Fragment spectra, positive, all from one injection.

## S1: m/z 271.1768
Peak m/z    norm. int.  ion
271.177     999         C12H23N4O3+ precursor
254.150     35          C12H20N3O3+ loss of NH3
253.155     15
229.174     11
228.171     114         C11H22N3O2+ loss of HNCO
226.155     9
225.171     42          C11H21N4O+ loss of CH2O2
225.160     44
211.144     7
210.160     7
208.144     8
199.180     6
174.113     46          C8H16NO3+ loss of C4H7N3
158.093     27          C6H12N3O2+ loss of C6H11NO
140.082     10
130.086     7
129.102     28
128.107     25          C7H14NO+ loss of C5H9N3O2
113.079     14
112.112     6
112.087     46          C5H10N3+ loss of C7H13NO3
112.076     300         C6H10NO+ loss of C6H13N3O2
Assignment: Tentative composition C12H23N4O3+. Eluted at 1.6 min.

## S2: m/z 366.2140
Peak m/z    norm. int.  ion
366.216     34          C17H28N5O4+ precursor
349.207     81
348.203     592         C17H26N5O3+ loss of H2O
331.196     117
330.193     999         C17H24N5O2+ loss of 2 H2O
320.076     59
312.183     34
289.174     39
288.171     366         C16H22N3O2+ loss of CH6N2O2
270.160     27
229.155     34
190.086     74          C11H12NO2+ loss of C6H16N4O2
173.092     20
162.092     96          C10H12NO+
158.118     22
156.077     41          C6H10N3O2+
142.098     52          C6H12N3O+
141.114     53          C6H13N4+
129.102     38
120.081     91
110.071     36
100.076     29
Assignment: C17H28N5O4+ fits the precursor and fragments; [M+H]+ of C17H27N5O4. Structure not assigned. Eluted at 1.6 min.

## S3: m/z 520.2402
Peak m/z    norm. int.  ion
520.241     299         C24H34N5O8+ precursor
390.186     106
389.182     489         C19H25N4O5+ loss of C5H9NO3
373.171     307         C15H25N4O7+ loss of C9H9NO
362.190     135
361.187     941
319.148     72
318.145     490         C16H20N3O4+
290.150     56          C15H20N3O3+
279.134     64          C14H19N2O4+
261.124     192         C14H17N2O3+
245.113     81          C10H17N2O5+
243.117     59
242.114     999         C10H16N3O4+
233.129     190         C13H17N2O2+
203.103     117         C8H15N2O4+
185.092     72          C8H13N2O3+
171.077     237         C7H11N2O3+
132.066     324         C5H10NO3+
129.102     175
120.081     173
116.071     86          C5H10NO2+
Assignment: Likely formula C24H33N5O8 ([M+H]+, ion C24H34N5O8+). Class: Carboxylic acids and derivatives. Eluted at 1.7 min.
Structure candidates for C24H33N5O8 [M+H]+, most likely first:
CC(N)C(=O)N1CC(O)CC1C(=O)NCC(=O)NC(Cc1ccccc1)C(=O)N1CC(O)CC1C(=O)O (in silico): 17%
other: 83%

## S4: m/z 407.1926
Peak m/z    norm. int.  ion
407.193     186         C19H27N4O6+ precursor
371.218     26
353.208     19
336.156     55          C16H22N3O5+ loss of C3H5NO
323.197     95          C17H27N2O4+ loss of C2N2O2
322.997     25
318.145     23
279.134     32
261.124     199         C14H17N2O3+ loss of C5H10N2O3
260.124     999         C10H18N3O5+ loss of C9H9NO
242.113     32
233.129     206         C13H17N2O2+ loss of C6H10N2O4
185.092     22
171.077     135         C7H11N2O3+
157.098     20
156.077     28
147.077     58          C5H11N2O3+
143.082     34
132.066     138         C5H10NO3+
129.102     32
121.084     21
120.081     364
Assignment: Likely formula C19H26N4O6 ([M+H]+, ion C19H27N4O6+). Eluted at 1.6 min.

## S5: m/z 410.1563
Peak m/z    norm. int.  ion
328.130     81          C17H18N3O4+ loss of CH6O4
297.109     136         C13H17N2O6+ loss of C5H7NO2
277.119     65          C14H17N2O4+ loss of C4H7NO4
251.103     55          C12H15N2O4+ loss of C6H9NO4
245.077     442         C9H13N2O6+ loss of C9H11NO2
228.050     130         C9H10NO6+ loss of C9H14N2O2
218.085     50
217.082     999         C8H13N2O5+ loss of C10H11NO3
213.124     130         C10H17N2O3+ loss of C8H7NO5
199.071     202         C8H11N2O4+
182.045     222         C8H8NO4+
172.061     111         C7H10NO4+
169.133     52          C9H17N2O+
166.086     427         C9H12NO2+
144.066     50          C6H10NO3+
136.076     81          C8H10NO+
130.050     161         C5H8NO3+
129.102     114
120.081     436
116.071     64          C5H10NO2+
110.072     69          C5H8N3+
102.055     159         C4H8NO2+
Assignment: Likely formula C18H23N3O8 ([M+H]+, ion C18H24N3O8+). Eluted at 1.7 min.
Structure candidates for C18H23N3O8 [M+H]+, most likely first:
Asp-Glu-Phe, NC(CC(=O)O)C(=O)NC(CCC(=O)O)C(=O)NC(Cc1ccccc1)C(=O)O: 46%
other: 54%

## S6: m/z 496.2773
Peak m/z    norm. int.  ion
496.277     299         C23H38N5O7+ precursor
410.211     61
409.208     292         C19H29N4O6+ loss of C4H9NO
365.219     112         C18H29N4O4+ loss of C5H9NO3
287.144     86
286.140     853         C12H20N3O5+
268.166     76          C13H22N3O3+
230.122     60
229.118     999         C10H17N2O4+
219.113     54          C12H15N2O2+
211.144     85          C11H19N2O2+
197.128     43          C10H17N2O2+
183.149     274         C10H19N2O+
181.097     44          C9H13N2O2+
156.077     62          C6H10N3O2+
155.082     925         C7H11N2O2+
138.055     45          C7H8NO2+
132.066     203         C5H10NO3+
129.102     84
127.087     441         C6H11N2O+
120.081     45
110.071     115         C5H8N3+
Assignment: Likely formula C23H37N5O7 ([M+H]+, ion C23H38N5O7+). Class: Polypeptides. Eluted at 1.5 min.
Structure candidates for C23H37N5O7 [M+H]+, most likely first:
CC(C)CC(NC(=O)C1CCCN1)C(=O)NCC(=O)N1CCCC1C(=O)N1CC(O)CC1C(=O)O (in silico): 8%
CCC(C)C(NC(=O)C1CCCN1)C(=O)NCC(=O)N1CCCC1C(=O)N1CC(O)CC1C(=O)O (in silico): 3%
other: 89%

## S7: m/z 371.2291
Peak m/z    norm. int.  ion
371.229     494         C17H31N4O5+ precursor
353.219     72          C17H29N4O4+ loss of H2O
335.208     40          C17H27N4O3+ loss of 2 H2O
270.182     37
258.145     300         C11H20N3O4+ loss of C6H11NO
241.139     61
240.134     978         C11H18N3O3+ loss of C6H13NO2
230.114     49          C9H16N3O4+ loss of C8H15NO
223.144     35
223.108     93          C11H15N2O3+ loss of C6H16N2O2
222.124     225         C11H16N3O2+ loss of C6H15NO3
217.155     38
197.092     71          C9H13N2O3+ loss of C8H18N2O2
195.149     35
195.113     39
169.134     53          C9H17N2O+
155.082     77          C7H11N2O2+
139.087     33
132.102     42          C6H14NO2+
130.106     43
129.102     999
127.087     41          C6H11N2O+
Assignment: The ion is C17H31N4O5+. Eluted at 1.6 min.

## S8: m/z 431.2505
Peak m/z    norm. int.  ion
431.257     158
349.025     38
276.156     333         C11H22N3O5+ loss of C8H13NO2
261.145     138         C11H21N2O5+ loss of C8H14N2O2
259.129     87          C11H19N2O5+ loss of C8H16N2O2
243.134     33
231.098     64          C9H15N2O5+
217.119     36
215.139     76          C10H19N2O3+
201.123     31
201.087     45          C8H13N2O4+
197.129     37
189.087     46          C7H13N2O4+
185.092     32
171.113     88          C8H15N2O2+
148.060     48          C5H10NO4+
147.113     37
143.118     71          C7H15N2O+
130.106     50
129.102     999
128.107     57          C7H14NO+
110.071     31
Assignment: Likely formula C19H34N4O7 ([M+H]+, ion C19H35N4O7+). Eluted at 1.6 min.

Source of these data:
Source: Variovorax sp. GV035
Mass spectrometer: Q Exactive
Preparation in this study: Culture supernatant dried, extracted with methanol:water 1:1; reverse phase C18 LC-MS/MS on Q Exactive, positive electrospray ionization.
Sample metadata: material: culture supernatant; method: C18 reverse phase, positive mode, Q Exactive; extract: methanol-water (1:1); medium: R2A; strain: Variovorax sp. GV035
Title: Populus trees 153 microbial isolates
MassIVE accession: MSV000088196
